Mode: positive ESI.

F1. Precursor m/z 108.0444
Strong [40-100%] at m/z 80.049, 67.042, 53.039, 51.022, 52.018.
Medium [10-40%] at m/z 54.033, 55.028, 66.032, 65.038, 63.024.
Best ion formula, uncertain: C6H6NO+. Eluted at 0.4 min.
Fragment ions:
  80.049 C5H6N+
  65.038 C5H5+
  63.024 C5H3+
  54.033 C3H4N+
  53.039 C4H5+
  52.018 C3H2N+
  51.022 C4H3+

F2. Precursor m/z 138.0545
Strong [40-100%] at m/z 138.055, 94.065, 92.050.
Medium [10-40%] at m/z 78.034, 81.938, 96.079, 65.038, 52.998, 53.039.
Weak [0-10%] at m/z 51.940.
The ion is C7H8NO2+. Class: Pyridines and derivatives. Eluted at 0.3 min.
Fragment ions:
  138.055 C7H8NO2+ precursor
  94.065 C6H8N+
  92.050 C6H6N+
  78.034 C5H4N+
  65.038 C5H5+
  53.039 C4H5+

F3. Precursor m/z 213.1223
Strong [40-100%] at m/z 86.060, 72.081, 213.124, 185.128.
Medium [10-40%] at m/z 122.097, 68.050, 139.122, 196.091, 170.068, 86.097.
C10H17N2O3+; most likely C10H16N2O3 as [M+H]+. No structure assigned. Eluted at 0.7 min.
Fragment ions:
  213.124 C10H17N2O3+ precursor
  185.128 C9H17N2O2+
  139.122 C8H15N2+
  122.097 C8H12N+
  86.097 C5H12N+
  86.060 C4H8NO+
  72.081 C4H10N+
  68.050 C4H6N+
Chance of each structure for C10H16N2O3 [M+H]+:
  CC(C)C1NC(=O)C2CC(O)CN2C1=O, p=0.48
  CC(C)C1NC(=O)C2C(O)CCN2C1=O, p=0.06
  something else, p=0.46

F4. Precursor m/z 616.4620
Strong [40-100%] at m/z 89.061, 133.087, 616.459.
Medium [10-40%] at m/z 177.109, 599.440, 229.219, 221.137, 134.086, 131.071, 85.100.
C30H66NO11+; most likely C30H62O11 as [M+NH4]+. No structure assigned. Eluted at 2.3 min.
Fragment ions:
  616.459 C30H66NO11+ precursor
  599.440 C30H63O11+
  221.137 C10H21O5+
  133.087 C6H13O3+
  131.071 C6H11O3+
  89.061 C4H9O2+
  85.100 C6H13+
Chance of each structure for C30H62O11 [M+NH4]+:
  CCCCCCCCCCOCCOCCOCCOCCOCCOCCOCCOCCOCCOCCO, p=0.46
  something else, p=0.54

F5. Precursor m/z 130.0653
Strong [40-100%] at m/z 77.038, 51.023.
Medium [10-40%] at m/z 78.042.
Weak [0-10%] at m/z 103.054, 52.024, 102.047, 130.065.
The ion is C9H8N+. Eluted at 1.2 min.
Fragment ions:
  130.065 C9H8N+ precursor
  103.054 C8H7+
  77.038 C6H5+
  51.023 C4H3+

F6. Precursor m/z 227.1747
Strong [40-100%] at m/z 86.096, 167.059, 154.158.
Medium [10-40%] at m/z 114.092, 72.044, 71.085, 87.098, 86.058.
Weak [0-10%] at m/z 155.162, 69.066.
C12H23N2O2+; most likely C12H22N2O2 as [M+H]+. No structure assigned. Eluted at 1.5 min.
Fragment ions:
  154.158 C10H20N+
  114.092 C6H12NO+
  86.096 C5H12N+
  72.044 C3H6NO+
  71.085 C5H11+
Chance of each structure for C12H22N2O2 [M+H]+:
  Cyclo(L-leucyl-leucyl), CC(C)CC1NC(=O)C(CC(C)C)NC1=O, p=0.51
  Cyclo-(Leu-Ile), CCC(C)C1N=C(O)C(CC(C)C)N=C1O, p=0.04
  something else, p=0.45

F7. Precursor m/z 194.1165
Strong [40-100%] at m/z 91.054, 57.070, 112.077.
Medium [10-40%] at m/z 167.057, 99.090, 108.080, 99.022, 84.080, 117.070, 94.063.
C11H16NO2+; most likely C11H15NO2 as [M+H]+. No structure assigned. Eluted at 1.6 min.
Fragment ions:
  117.070 C9H9+
  108.080 C7H10N+
  91.054 C7H7+
  84.080 C5H10N+
  57.070 C4H9+

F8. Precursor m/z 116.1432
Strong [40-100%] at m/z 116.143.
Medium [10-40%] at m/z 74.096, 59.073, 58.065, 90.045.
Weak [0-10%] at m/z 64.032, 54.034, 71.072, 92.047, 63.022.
C7H18N+; most likely C7H17N as [M+H]+. No structure assigned. Eluted at 0.5 min.
Fragment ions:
  116.143 C7H18N+ precursor
  74.096 C4H12N+
  58.065 C3H8N+
Chance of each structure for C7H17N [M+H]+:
  Tuaminoheptane, CCCCCC(C)N, p=0.25
  CCCN(CC)CC, p=0.10
  methanidyl(dipropyl)azanium, [CH2-][NH+](CCC)CCC, p=0.09
  something else, p=0.56

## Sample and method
Species: Antarctic bacteria
Instrument: Agilent QTOF
Sample metadata: treatment: untreated control; medium: M1
Title: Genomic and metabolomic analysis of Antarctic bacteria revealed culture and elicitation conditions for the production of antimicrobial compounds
Keywords: Metabolome, Antarctic, Bacteria
